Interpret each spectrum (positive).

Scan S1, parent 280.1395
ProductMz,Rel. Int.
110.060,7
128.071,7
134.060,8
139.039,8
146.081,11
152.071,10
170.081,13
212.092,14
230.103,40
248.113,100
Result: Ion C11H22NO7+, likely [M+H]+ of C11H21NO7; structure open. RT = 1.0 min.
Peaks:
- 248.113 C10H18NO6+ loss of CH4O
- 230.103 C10H16NO5+ loss of CH6O2
- 212.092 C10H14NO4+ loss of CH8O3
- 170.081 C8H12NO3+
- 152.071 C8H10NO2+
- 146.081 C6H12NO3+
- 139.039 C7H7O3+
- 134.060 C8H8NO+
- 128.071 C6H10NO2+
- 110.060 C6H8NO+

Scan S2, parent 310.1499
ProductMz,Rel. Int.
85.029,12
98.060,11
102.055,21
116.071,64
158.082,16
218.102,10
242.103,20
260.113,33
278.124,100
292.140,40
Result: The ion is C12H24NO8+. Likely class: Organooxygen compounds. RT = 1.0 min.
Peaks:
- 292.140 C12H22NO7+ loss of H2O
- 278.124 C11H20NO7+ loss of CH4O
- 260.113 C11H18NO6+ loss of CH6O2
- 242.103 C11H16NO5+ loss of CH8O3
- 218.102 C9H16NO5+ loss of C3H8O3
- 158.082 C7H12NO3+
- 116.071 C5H10NO2+
- 102.055 C4H8NO2+
- 98.060 C5H8NO+
- 85.029 C4H5O2+

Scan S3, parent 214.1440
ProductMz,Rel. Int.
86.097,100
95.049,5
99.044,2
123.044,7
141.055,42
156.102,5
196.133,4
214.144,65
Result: The ion is C11H20NO3+. RT = 1.0 min.
Peaks:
- 214.144 C11H20NO3+ (precursor)
- 196.133 C11H18NO2+ loss of H2O
- 156.102 C8H14NO2+ loss of C3H6O
- 141.055 C7H9O3+ loss of C4H11N
- 95.049 C6H7O+
- 86.097 C5H12N+

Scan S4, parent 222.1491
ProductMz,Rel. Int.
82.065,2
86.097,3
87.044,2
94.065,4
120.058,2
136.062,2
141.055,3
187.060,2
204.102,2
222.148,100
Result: The ion is C13H20NO2+. RT = 1.0 min.
Peaks:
- 222.148 C13H20NO2+ (precursor)
- 120.058 C8H8O+•
- 94.065 C6H8N+
- 87.044 C4H7O2+
- 86.097 C5H12N+
- 82.065 C5H8N+

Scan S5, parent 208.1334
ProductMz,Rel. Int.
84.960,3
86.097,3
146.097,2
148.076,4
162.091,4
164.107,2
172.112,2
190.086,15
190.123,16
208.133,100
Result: The ion is C12H18NO2+. RT = 1.0 min.
Peaks:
- 208.133 C12H18NO2+ (precursor)
- 190.123 C12H16NO+ loss of H2O
- 172.112 C12H14N+ loss of 2 H2O
- 164.107 C10H14NO+ loss of C2H4O
- 162.091 C10H12NO+ loss of C2H6O
- 148.076 C9H10NO+ loss of C3H8O
- 146.097 C10H12N+ loss of C2H6O2
- 86.097 C5H12N+

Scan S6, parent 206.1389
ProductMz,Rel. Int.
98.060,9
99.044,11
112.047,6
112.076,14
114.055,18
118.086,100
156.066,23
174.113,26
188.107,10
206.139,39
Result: The ion is C9H20NO4+. RT = 1.1 min.
Peaks:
- 206.139 C9H20NO4+ (precursor)
- 174.113 C8H16NO3+ loss of CH4O
- 118.086 C5H12NO2+ loss of C4H8O2
- 112.076 C6H10NO+ loss of C3H10O3
- 99.044 C5H7O2+
- 98.060 C5H8NO+

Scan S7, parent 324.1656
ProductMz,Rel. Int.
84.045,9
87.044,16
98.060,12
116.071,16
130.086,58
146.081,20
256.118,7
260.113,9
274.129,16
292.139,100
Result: The ion is C13H26NO8+. RT = 1.1 min.
Peaks:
- 292.139 C12H22NO7+ loss of CH4O
- 274.129 C12H20NO6+ loss of CH6O2
- 260.113 C11H18NO6+ loss of C2H8O2
- 256.118 C12H18NO5+ loss of CH8O3
- 146.081 C6H12NO3+
- 130.086 C6H12NO2+
- 116.071 C5H10NO2+
- 98.060 C5H8NO+
- 87.044 C4H7O2+
- 84.045 C4H6NO+

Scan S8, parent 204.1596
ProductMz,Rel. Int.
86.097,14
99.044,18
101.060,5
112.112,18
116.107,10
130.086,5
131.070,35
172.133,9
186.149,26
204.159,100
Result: The ion is C10H22NO3+. RT = 1.2 min.
Peaks:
- 204.159 C10H22NO3+ (precursor)
- 186.149 C10H20NO2+ loss of H2O
- 172.133 C9H18NO2+ loss of CH4O
- 131.070 C6H11O3+ loss of C4H11N
- 130.086 C6H12NO2+ loss of C4H10O
- 116.107 C6H14NO+ loss of C4H8O2
- 112.112 C7H14N+ loss of C3H8O3
- 101.060 C5H9O2+
- 99.044 C5H7O2+
- 86.097 C5H12N+

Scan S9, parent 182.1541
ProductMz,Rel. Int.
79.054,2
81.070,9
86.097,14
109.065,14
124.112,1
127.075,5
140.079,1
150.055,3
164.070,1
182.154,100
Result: The ion is C11H20NO+. RT = 1.3 min.
Peaks:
- 182.154 C11H20NO+ (precursor)
- 124.112 C8H14N+ loss of C3H6O
- 109.065 C7H9O+ loss of C4H11N
- 86.097 C5H12N+ loss of C6H8O
- 81.070 C6H9+
- 79.054 C6H7+

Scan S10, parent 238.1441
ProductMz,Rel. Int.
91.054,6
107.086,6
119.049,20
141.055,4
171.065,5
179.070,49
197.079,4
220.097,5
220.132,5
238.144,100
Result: The ion is C13H20NO3+. RT = 1.3 min.
Peaks:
- 238.144 C13H20NO3+ (precursor)
- 220.132 C13H18NO2+ loss of H2O
- 179.070 C10H11O3+ loss of C3H9N
- 141.055 C7H9O3+ loss of C6H11N
- 119.049 C8H7O+
- 107.086 C8H11+
- 91.054 C7H7+

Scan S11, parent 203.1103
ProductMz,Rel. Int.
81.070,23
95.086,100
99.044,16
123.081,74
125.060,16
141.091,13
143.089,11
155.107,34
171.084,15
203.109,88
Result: The ion is C10H19O2S+. RT = 1.4 min.
Peaks:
- 203.109 C10H19O2S+ (precursor)
- 171.084 C9H15OS+ loss of CH4O
- 155.107 C9H15O2+ loss of CH4S
- 143.089 C8H15S+ loss of C2H4O2
- 141.091 C8H13O2+ loss of C2H6S
- 99.044 C5H7O2+
- 95.086 C7H11+
- 81.070 C6H9+

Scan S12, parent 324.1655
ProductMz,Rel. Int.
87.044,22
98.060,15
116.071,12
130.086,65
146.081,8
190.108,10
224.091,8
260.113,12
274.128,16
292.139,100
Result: The ion is C13H26NO8+. RT = 1.5 min.
Peaks:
- 292.139 C12H22NO7+ loss of CH4O
- 274.128 C12H20NO6+ loss of CH6O2
- 260.113 C11H18NO6+ loss of C2H8O2
- 224.091 C11H14NO4+
- 190.108 C8H16NO4+
- 146.081 C6H12NO3+
- 130.086 C6H12NO2+
- 116.071 C5H10NO2+
- 98.060 C5H8NO+
- 87.044 C4H7O2+

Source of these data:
Source given for the study: environmental samples
Acquired on: Q Exactive
Preparation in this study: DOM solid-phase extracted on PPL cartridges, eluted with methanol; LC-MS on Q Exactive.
Extract: PPL solid-phase extraction, methanol
Setting: water depth 150 m
Material: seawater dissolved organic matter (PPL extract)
Dataset: DOM - Patagonia Fjord
